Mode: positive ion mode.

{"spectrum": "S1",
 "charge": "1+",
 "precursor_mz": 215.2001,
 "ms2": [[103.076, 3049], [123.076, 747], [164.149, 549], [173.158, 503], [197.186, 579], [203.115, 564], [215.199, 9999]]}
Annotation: The ion is C13H27O2+. May be an in-source fragment. Eluted at 6.7 min.
Peaks: 103.076 C5H11O2+ loss of C8H16; 215.199 C13H27O2+ precursor

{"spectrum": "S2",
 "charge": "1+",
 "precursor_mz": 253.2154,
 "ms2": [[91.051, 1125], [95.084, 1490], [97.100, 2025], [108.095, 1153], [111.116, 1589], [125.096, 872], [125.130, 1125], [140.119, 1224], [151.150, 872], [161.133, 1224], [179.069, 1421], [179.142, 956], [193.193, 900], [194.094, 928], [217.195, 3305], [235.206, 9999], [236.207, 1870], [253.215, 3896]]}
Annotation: The ion is C16H29O2+. Eluted at 6.7 min.
Peaks: 95.084 C7H11+ loss of C9H18O2; 97.100 C7H13+ loss of C9H16O2; 111.116 C8H15+ loss of C8H14O2; 125.096 C8H13O+ loss of C8H16O; 179.142 C12H19O+ loss of C4H10O; 193.193 C14H25+ loss of C2H4O2; 217.195 C16H25+ loss of 2 H2O; 235.206 C16H27O+ loss of H2O; 253.215 C16H29O2+ precursor

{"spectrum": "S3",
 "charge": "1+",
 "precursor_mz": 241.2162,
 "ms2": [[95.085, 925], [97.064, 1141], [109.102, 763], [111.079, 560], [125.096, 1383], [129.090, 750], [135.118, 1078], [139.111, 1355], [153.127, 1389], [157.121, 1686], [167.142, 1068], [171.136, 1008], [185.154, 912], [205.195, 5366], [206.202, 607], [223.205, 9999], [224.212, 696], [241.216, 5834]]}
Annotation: C15H29O2+; most likely C15H28O2 as [M+H]+. No structure assigned. Eluted at 6.8 min.
Peaks: 95.085 C7H11+ loss of C8H18O2; 97.064 C6H9O+ loss of C9H20O; 109.102 C8H13+ loss of C7H16O2; 125.096 C8H13O+ loss of C7H16O; 129.090 C7H13O2+ loss of C8H16; 139.111 C9H15O+ loss of C6H14O; 153.127 C10H17O+ loss of C5H12O; 157.121 C9H17O2+ loss of C6H12; 167.142 C11H19O+ loss of C4H10O; 171.136 C10H19O2+ loss of C5H10; 185.154 C11H21O2+ loss of C4H8; 205.195 C15H25+ loss of 2 H2O; 223.205 C15H27O+ loss of H2O; 241.216 C15H29O2+ precursor

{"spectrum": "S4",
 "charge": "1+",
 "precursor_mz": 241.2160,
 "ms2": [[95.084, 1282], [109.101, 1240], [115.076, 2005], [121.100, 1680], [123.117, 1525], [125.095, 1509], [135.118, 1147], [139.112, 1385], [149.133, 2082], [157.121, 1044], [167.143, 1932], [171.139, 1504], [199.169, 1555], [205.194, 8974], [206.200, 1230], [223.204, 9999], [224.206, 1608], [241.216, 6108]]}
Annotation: C15H29O2+; most likely C15H28O2 as [M+H]+. No structure assigned. Eluted at 6.8 min.
Peaks: 109.101 C8H13+ loss of C7H16O2; 115.076 C6H11O2+ loss of C9H18; 121.100 C9H13+ loss of C6H16O2; 123.117 C9H15+ loss of C6H14O2; 125.095 C8H13O+ loss of C7H16O; 139.112 C9H15O+ loss of C6H14O; 157.121 C9H17O2+ loss of C6H12; 167.143 C11H19O+ loss of C4H10O; 199.169 C12H23O2+ loss of C3H6; 205.194 C15H25+ loss of 2 H2O; 223.204 C15H27O+ loss of H2O; 241.216 C15H29O2+ precursor

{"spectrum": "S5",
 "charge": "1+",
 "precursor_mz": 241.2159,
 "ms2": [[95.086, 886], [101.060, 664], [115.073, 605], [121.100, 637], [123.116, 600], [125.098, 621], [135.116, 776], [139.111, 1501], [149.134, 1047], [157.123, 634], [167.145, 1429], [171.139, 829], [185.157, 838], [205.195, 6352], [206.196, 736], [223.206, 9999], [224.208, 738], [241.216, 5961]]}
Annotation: C15H29O2+; most likely C15H28O2 as [M+H]+. No structure assigned. Eluted at 6.9 min.
Peaks: 95.086 C7H11+ loss of C8H18O2; 101.060 C5H9O2+ loss of C10H20; 121.100 C9H13+ loss of C6H16O2; 123.116 C9H15+ loss of C6H14O2; 139.111 C9H15O+ loss of C6H14O; 157.123 C9H17O2+ loss of C6H12; 205.195 C15H25+ loss of 2 H2O; 223.206 C15H27O+ loss of H2O; 241.216 C15H29O2+ precursor

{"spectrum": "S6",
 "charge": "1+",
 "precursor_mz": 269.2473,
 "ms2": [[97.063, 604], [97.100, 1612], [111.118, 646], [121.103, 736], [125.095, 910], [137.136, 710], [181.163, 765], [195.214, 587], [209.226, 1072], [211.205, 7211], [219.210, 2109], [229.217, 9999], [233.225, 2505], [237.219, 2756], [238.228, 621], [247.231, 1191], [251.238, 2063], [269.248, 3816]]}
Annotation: The ion is C17H33O2+. Eluted at 7.0 min.
Peaks: 97.100 C7H13+ loss of C10H20O2; 125.095 C8H13O+ loss of C9H20O; 209.226 C15H29+ loss of C2H4O2; 211.205 C14H27O+ loss of C3H6O; 219.210 C16H27+ loss of CH6O2; 229.217 C14H29O2+ loss of C3H4; 233.225 C17H29+ loss of 2 H2O; 237.219 C16H29O+ loss of CH4O; 251.238 C17H31O+ loss of H2O; 269.248 C17H33O2+ precursor

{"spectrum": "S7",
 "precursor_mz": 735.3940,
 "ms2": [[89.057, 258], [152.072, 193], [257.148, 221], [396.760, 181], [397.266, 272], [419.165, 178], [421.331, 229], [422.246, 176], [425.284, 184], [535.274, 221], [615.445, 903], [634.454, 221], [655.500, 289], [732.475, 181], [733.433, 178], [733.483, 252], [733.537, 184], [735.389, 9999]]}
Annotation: Unassigned. Eluted at 7.1 min.

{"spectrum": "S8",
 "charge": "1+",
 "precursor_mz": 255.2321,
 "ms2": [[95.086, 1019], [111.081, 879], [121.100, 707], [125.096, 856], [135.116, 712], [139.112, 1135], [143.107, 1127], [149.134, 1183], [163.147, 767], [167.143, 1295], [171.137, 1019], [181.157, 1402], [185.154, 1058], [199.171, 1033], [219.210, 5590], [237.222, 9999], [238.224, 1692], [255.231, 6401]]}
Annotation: The ion is C16H31O2+. Eluted at 7.2 min.
Peaks: 95.086 C7H11+ loss of C9H20O2; 111.081 C7H11O+ loss of C9H20O; 121.100 C9H13+ loss of C7H18O2; 125.096 C8H13O+ loss of C8H18O; 135.116 C10H15+ loss of C6H16O2; 139.112 C9H15O+ loss of C7H16O; 143.107 C8H15O2+ loss of C8H16; 167.143 C11H19O+ loss of C5H12O; 171.137 C10H19O2+ loss of C6H12; 185.154 C11H21O2+ loss of C5H10; 219.210 C16H27+ loss of 2 H2O; 237.222 C16H29O+ loss of H2O; 255.231 C16H31O2+ precursor

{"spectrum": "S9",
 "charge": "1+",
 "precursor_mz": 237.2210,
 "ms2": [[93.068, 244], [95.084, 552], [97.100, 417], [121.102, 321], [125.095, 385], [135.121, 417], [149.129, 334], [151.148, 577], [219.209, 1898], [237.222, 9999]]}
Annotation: The ion is C16H29O+. May be an in-source fragment. Co-elutes with S8, which gives this ion as a fragment: possibly formed in the source. Eluted at 7.2 min.
Peaks: 97.100 C7H13+ loss of C9H16O; 121.102 C9H13+ loss of C7H16O; 125.095 C8H13O+ loss of C8H16; 151.148 C11H19+ loss of C5H10O; 219.209 C16H27+ loss of H2O; 237.222 C16H29O+ precursor

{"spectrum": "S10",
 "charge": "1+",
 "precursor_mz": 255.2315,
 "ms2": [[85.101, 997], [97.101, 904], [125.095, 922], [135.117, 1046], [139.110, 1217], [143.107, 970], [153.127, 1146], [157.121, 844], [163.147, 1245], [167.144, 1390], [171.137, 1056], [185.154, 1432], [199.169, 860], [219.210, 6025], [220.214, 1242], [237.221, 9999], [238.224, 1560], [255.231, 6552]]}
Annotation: The ion is C16H31O2+. Eluted at 7.2 min.
Peaks: 85.101 C6H13+ loss of C10H18O2; 97.101 C7H13+ loss of C9H18O2; 125.095 C8H13O+ loss of C8H18O; 135.117 C10H15+ loss of C6H16O2; 139.110 C9H15O+ loss of C7H16O; 143.107 C8H15O2+ loss of C8H16; 153.127 C10H17O+ loss of C6H14O; 157.121 C9H17O2+ loss of C7H14; 167.144 C11H19O+ loss of C5H12O; 171.137 C10H19O2+ loss of C6H12; 185.154 C11H21O2+ loss of C5H10; 199.169 C12H23O2+ loss of C4H8; 219.210 C16H27+ loss of 2 H2O; 237.221 C16H29O+ loss of H2O; 255.231 C16H31O2+ precursor

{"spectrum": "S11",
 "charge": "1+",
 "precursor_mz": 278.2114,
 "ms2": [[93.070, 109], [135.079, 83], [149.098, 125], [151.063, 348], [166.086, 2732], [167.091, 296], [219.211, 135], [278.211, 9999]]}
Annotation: C17H27NO2, seen as [M+H]+; assigned to 2-Ethylhexyl 4-(dimethylamino)benzoate, CCCCC(CC)COC(=O)c1ccc(N(C)C)cc1. Likely class: Benzene and substituted derivatives. Eluted at 7.2 min.
Peaks: 166.086 C9H12NO2+ from *OC(=O)c1ccc(N(C)C)cc1; 219.211 C16H27+ loss of CHNO2; 278.211 C17H28NO2+ precursor
Possible structures for C17H27NO2 [M+H]+ (probability): 0.94 2-Ethylhexyl 4-(dimethylamino)benzoate, CCCCC(CC)COC(=O)c1ccc(N(C)C)cc1; 0.06 none of these

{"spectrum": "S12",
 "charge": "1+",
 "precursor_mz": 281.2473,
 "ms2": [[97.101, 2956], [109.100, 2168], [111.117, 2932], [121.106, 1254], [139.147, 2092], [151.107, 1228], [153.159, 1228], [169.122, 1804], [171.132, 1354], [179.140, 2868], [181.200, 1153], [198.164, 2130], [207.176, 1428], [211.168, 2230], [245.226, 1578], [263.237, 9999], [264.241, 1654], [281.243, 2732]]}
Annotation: The ion is C18H33O2+. Likely class: Fatty Acyls. Eluted at 7.4 min.
Peaks: 97.101 C7H13+ loss of C11H20O2; 109.100 C8H13+ loss of C10H20O2; 111.117 C8H15+ loss of C10H18O2; 139.147 C10H19+ loss of C8H14O2; 169.122 C10H17O2+ loss of C8H16; 207.176 C14H23O+ loss of C4H10O; 211.168 C13H23O2+ loss of C5H10; 245.226 C18H29+ loss of 2 H2O; 263.237 C18H31O+ loss of H2O

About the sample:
Source: Homo sapiens
Mass spectrometer: maXis
Preparation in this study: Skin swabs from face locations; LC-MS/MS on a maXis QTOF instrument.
Treatment: Colgate facial cleanser
Material: facial skin swab
Time: day 14, 0 hours after use
Data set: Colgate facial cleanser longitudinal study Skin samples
